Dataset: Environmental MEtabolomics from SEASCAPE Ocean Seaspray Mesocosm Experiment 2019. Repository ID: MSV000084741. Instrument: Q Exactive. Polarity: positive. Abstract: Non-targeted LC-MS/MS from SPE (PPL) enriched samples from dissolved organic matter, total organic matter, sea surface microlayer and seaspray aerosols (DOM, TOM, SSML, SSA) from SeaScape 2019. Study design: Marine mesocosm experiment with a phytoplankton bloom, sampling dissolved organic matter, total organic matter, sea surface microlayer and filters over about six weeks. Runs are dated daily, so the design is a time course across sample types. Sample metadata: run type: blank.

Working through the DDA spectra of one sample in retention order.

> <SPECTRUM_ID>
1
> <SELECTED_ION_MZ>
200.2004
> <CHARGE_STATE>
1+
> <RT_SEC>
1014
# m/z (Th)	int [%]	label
88.0753	1	C4H10NO+
130.1587	14	C8H20N+ loss of C4H6O
144.1380	8	C8H18NO+ loss of C4H8
200.2005	100	precursor
ID: Ion C12H26NO+, likely [M+H]+ of C12H25NO; structure open.
Structure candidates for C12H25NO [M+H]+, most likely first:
- N,N-dibutylbutanamide, CCCCN(CCCC)C(=O)CCC 28%
- N,N-dibutyl-2-methylpropanamide, CCCCN(CCCC)C(=O)C(C)C 14%
- not listed 58%

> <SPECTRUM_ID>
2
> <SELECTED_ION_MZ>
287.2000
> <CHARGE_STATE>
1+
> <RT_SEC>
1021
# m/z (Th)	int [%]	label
131.0852	4	C10H11+
171.0801	39	C12H11O+
177.0671	3
187.1112	4
209.1325	4	C16H17+ loss of C3H10O2
213.1270	98	C15H17O+ loss of C4H10O
226.1348	8
227.1427	100	C16H19O+ loss of C3H8O
245.1530	2
269.1895	41	C19H25O+ loss of H2O
287.2001	75	precursor
ID: The ion is C19H27O2+.

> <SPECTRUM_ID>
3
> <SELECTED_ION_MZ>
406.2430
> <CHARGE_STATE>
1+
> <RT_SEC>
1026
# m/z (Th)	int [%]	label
69.0696	3
97.0644	2
111.0436	10	C6H7O2+
115.0750	12	C6H11O2+
129.0543	28	C6H9O3+
143.0699	17	C7H11O3+
161.0805	22	C7H13O4+
197.1168	2
229.1429	100	C12H21O4+
230.1462	4
ID: Ion C19H36NO8+, likely [M+NH4]+ of C19H32O8; structure open.
Structure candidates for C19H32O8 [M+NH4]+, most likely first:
- COC(=O)CCCCC(=O)OCC(C)(C)COC(=O)CCCCC(=O)OC (in silico) 12%
- not listed 88%

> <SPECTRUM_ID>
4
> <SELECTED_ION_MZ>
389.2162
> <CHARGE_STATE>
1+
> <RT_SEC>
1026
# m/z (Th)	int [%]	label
69.0695	10	C5H9+
83.0487	3
97.0644	5	C6H9O+
111.0437	22	C6H7O2+
115.0751	31	C6H11O2+
129.0543	73	C6H9O3+
143.0700	26	C7H11O3+
147.0649	4
161.0806	36	C7H13O4+
187.1114	7	C13H15O+
197.1164	4
221.0448	3
229.1430	100	C12H21O4+
233.0765	2
ID: Ion C19H33O8+, likely [M+H]+ of C19H32O8; structure open.

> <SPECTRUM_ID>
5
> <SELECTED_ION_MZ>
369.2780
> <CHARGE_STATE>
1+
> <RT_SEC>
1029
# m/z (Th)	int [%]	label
115.0752	12	C6H11O2+
133.1011	7	C10H13+
145.1012	9	C11H13+
147.1168	7	C11H15+
159.1168	10	C12H15+
185.1324	7	C14H17+
199.1481	14	C15H19+
213.1637	18	C16H21+
227.1435	11
227.1791	15	C17H23+
241.1950	11	C18H25+
319.2419	9	C24H31+ loss of CH6O2
337.2526	14	C24H33O+ loss of CH4O
369.2787	100	precursor
ID: The ion is C25H37O2+.

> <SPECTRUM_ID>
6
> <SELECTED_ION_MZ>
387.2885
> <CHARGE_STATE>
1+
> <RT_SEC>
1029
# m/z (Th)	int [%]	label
115.0750	12	C6H11O2+
145.1008	11	C11H13+
147.1165	9	C11H15+
159.1165	14	C12H15+
199.1478	22	C15H19+
209.1319	8	C16H17+
213.1633	23	C16H21+
227.1428	15	C16H19O+
227.1786	15	C17H23+
275.2000	9	C18H27O2+
319.2414	10	C24H31+ loss of CH8O3
337.2520	14	C24H33O+ loss of CH6O2
369.2781	100	C25H37O2+ loss of H2O
370.2814	28
ID: Best structure, with high confidence: Cholic Acid, Methyl Ester, COC(=O)CCC(C)C1CCC2C3C(O)CC4CC(O)CCC4(C)C3CC(O)C12C (C25H42O5, [M+H-2H2O]+).
Structure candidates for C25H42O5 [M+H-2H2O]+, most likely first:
- Cholic Acid, Methyl Ester, COC(=O)CCC(C)C1CCC2C3C(O)CC4CC(O)CCC4(C)C3CC(O)C12C 93%
- not listed 7%

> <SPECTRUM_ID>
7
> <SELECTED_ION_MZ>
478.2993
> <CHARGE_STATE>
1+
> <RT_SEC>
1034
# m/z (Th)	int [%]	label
69.0695	8	C5H9+
101.0593	10	C5H9O2+
111.0436	12	C6H7O2+
115.0749	6	C6H11O2+
129.0541	42	C6H9O3+
143.0699	13	C7H11O3+
147.0647	27	C6H11O4+
161.0804	24	C7H13O4+
179.1055	4
197.1167	9	C11H17O3+
215.1273	34	C11H19O4+
229.1428	100	C12H21O4+
301.2004	25	C16H29O5+
309.0982	4
ID: Ion C23H44NO9+, likely [M+NH4]+ of C23H40O9; structure open.

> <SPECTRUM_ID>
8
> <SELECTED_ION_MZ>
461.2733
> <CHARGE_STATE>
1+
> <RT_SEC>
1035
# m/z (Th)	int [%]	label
69.0696	11	C5H9+
101.0593	18	C5H9O2+
111.0438	27	C6H7O2+
115.0749	19	C6H11O2+
129.0543	90	C6H9O3+
143.0700	24	C7H11O3+
147.0649	34	C6H11O4+
161.0806	34	C7H13O4+
215.1279	26	C11H19O4+
216.0821	17
229.1429	100	C12H21O4+
250.1133	21
301.2010	18	C16H29O5+
413.1451	12
ID: Ion C23H41O9+, likely [M+H]+ of C23H40O9; structure open.

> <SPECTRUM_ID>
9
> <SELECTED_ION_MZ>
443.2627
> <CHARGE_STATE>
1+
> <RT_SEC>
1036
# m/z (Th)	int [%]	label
69.0696	20	C5H9+
83.0488	9	C5H7O+
101.0594	9	C5H9O2+
111.0437	39	C6H7O2+
115.0750	24	C6H11O2+
129.0543	100	C6H9O3+
143.0700	32	C7H11O3+
147.0649	16	C6H11O4+
161.0806	40	C7H13O4+
179.1064	6	C11H15O2+
197.1168	8	C11H17O3+
215.1274	13	C11H19O4+
229.1430	55	C12H21O4+
230.1463	6
ID: The ion is C23H39O8+.

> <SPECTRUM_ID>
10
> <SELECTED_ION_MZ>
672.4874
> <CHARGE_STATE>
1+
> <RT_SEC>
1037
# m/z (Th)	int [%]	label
57.0332	7	C3H5O+
59.0488	63	C3H7O+
69.0697	5	C5H9+
75.0437	7	C3H7O2+
87.0442	5	C4H7O2+
87.0800	3
97.0644	29	C6H9O+
99.0800	3
115.0750	100	C6H11O2+
116.0784	2
117.0906	25	C6H13O2+
175.1323	3
ID: Ion C33H70NO12+, likely [M+NH4]+ of C33H66O12; structure open.
Structure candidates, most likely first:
- CC(O)COC(C)COC(C)COC(C)COC(C)COC(C)COC(C)COC(C)COC(C)COC(C)COCC1CO1 as [M+NH4]+ (in silico) 15%
- CC(O)COC(C)COC(C)COCCN(CCOCC(C)OCC(C)OCC(C)O)CCOC(C)COC(C)COC(C)CO as [M+H]+ 13%
- not listed 72%

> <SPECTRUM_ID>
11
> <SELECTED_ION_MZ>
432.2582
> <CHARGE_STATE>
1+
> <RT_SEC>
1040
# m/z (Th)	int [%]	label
69.0696	8	C5H9+
101.0593	18	C5H9O2+
111.0437	21	C6H7O2+
129.0543	89	C6H9O3+
147.0649	100	C6H11O4+
179.1061	9	C11H15O2+
183.1012	21	C10H15O3+
197.1168	12	C11H17O3+
201.1118	87	C10H17O4+
215.1273	49	C11H19O4+
269.1745	8	C15H25O4+
287.1849	13	C15H27O5+
329.1609	2
415.2320	49	C21H35O8+ loss of NH3
ID: Ion C21H38NO8+, likely [M+NH4]+ of C21H34O8; structure open.

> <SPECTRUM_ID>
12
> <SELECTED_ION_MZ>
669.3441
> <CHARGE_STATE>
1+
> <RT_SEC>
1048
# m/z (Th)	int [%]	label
129.0542	5	C6H9O3+
147.0649	5	C6H11O4+
215.1273	5	C11H19O4+
287.1849	5	C15H27O5+
373.2253	3
383.1671	22	C17H28NaO8+
384.1704	5
451.2292	11	C22H36NaO8+
455.2243	22	C21H36NaO9+
456.2286	5
523.2869	6	C26H44NaO9+
541.2974	3
597.2867	10
669.3443	100	precursor
ID: Ion C32H54NaO13+, likely [M+Na]+ of C32H54O13; structure open.

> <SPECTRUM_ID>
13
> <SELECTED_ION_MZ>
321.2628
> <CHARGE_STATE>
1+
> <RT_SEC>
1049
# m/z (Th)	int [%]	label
57.0696	8	C4H9+
69.0695	3
71.0852	30	C5H11+
73.0644	2
85.1008	24	C6H13+
89.0593	100
107.0699	10	C4H11O3+
130.0859	2
133.0856	30
151.0960	5	C6H15O4+
177.1119	2
195.1220	5	C8H19O5+
ID: Ion C17H37O5+, likely [M+H]+ of C17H36O5; structure open. Likely class: Organooxygen compounds.
Structure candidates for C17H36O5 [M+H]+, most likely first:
- 2-[2-[2-(2-nonoxyethoxy)ethoxy]ethoxy]ethanol, CCCCCCCCCOCCOCCOCCOCCO 30%
- 2-[2-[2-[2-(7-methyloctoxy)ethoxy]ethoxy]ethoxy]ethanol, CC(C)CCCCCCOCCOCCOCCOCCO 4%
- not listed 66%

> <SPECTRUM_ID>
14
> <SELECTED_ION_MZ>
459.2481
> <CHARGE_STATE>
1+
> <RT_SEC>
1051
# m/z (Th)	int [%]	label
89.0594	4
107.0700	4
123.0802	100	C8H11O+
124.0835	7
175.0501	2
193.0607	14	C9H9N2O3+
219.0762	9	C11H11N2O3+
297.1231	11	C17H17N2O3+
341.1494	8	C19H21N2O4+
397.2119	14	C23H29N2O4+ loss of C2H6O2
398.2153	3
ID: Ion C25H35N2O6+, likely [M+H]+ of C25H34N2O6; structure open.

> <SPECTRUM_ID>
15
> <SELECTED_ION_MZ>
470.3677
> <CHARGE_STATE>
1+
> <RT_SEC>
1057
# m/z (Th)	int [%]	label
57.0697	4	C4H9+
71.0852	23	C5H11+
73.0645	5	C4H9O+
85.1009	19	C6H13+
87.0438	4
89.0594	100	C4H9O2+
90.0627	5
107.0701	8	C4H11O3+
117.0908	4
133.0857	45	C6H13O3+
134.0891	5
177.1118	8	C8H17O4+
185.1147	14
341.1120	72
ID: Ion C23H52NO8+, likely [M+NH4]+ of C23H48O8; structure open.
Structure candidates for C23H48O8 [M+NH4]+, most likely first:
- CCCCCCCCCOCCOCCOCCOCCOCCOCCOCCO 21%
- not listed 79%

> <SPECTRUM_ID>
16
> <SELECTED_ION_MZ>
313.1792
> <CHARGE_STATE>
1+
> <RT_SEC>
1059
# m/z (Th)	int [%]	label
145.0647	3
171.1167	3
185.0959	100	C13H13O+
186.0992	7
197.0959	12	C14H13O+
211.1116	14	C15H15O+
249.1635	4
267.1742	12	C19H23O+ loss of CH2O2
313.1794	17	precursor
ID: The ion is C20H25O3+.

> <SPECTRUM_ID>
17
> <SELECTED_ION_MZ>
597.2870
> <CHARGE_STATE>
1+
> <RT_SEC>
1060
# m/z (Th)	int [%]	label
129.0543	2	C6H9O3+
161.0807	1	C7H13O4+
215.1273	2	C11H19O4+
229.1429	3	C12H21O4+
369.1514	7	C16H26NaO8+
370.1551	1
383.1671	14	C17H28NaO8+
384.1707	3
397.1830	3	C18H30NaO8+
437.2142	6
438.2175	1
451.2293	6	C22H36NaO8+
469.2401	4	C22H38NaO9+
597.2871	100	precursor
ID: Ion C28H46NaO12+, likely [M+Na]+ of C28H46O12; structure open.

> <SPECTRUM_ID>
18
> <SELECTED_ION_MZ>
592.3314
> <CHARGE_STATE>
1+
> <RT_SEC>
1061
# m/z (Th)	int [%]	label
69.0696	7	C5H9+
101.0592	15	C5H9O2+
111.0436	30	C6H7O2+
115.0751	12	C6H11O2+
129.0543	82	C6H9O3+
143.0698	30	C7H11O3+
147.0649	49	C6H11O4+
161.0805	47	C7H13O4+
183.1013	15	C10H15O3+
197.1167	11	C11H17O3+
201.1115	48	C10H17O4+
215.1274	76	C11H19O4+
229.1429	100	C12H21O4+
415.2312	11	C21H35O8+
ID: Ion C28H50NO12+, likely [M+NH4]+ of C28H46O12; structure open.

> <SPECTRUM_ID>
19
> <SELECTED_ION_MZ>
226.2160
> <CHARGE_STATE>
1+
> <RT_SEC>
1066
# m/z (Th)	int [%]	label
83.0851	3
144.1380	100	C8H18NO+ loss of C6H10
226.2162	71	precursor
ID: Ion C14H28NO+, likely [M+H]+ of C14H27NO; structure open.
Structure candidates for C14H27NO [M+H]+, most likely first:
- N-cyclohexyloctanamide, CCCCCCCC(=O)NC1CCCCC1 43%
- not listed 57%

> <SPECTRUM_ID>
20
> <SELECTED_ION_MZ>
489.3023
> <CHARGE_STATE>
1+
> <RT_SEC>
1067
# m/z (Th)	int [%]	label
104.1066	4
132.1017	1
431.2973	21	C21H44NaO7+ loss of C2H2O2
432.3006	5
489.3022	100	precursor
ID: Ion C23H46NaO9+, likely [M+Na]+ of C23H46O9; structure open. This ion alone may not settle the call.
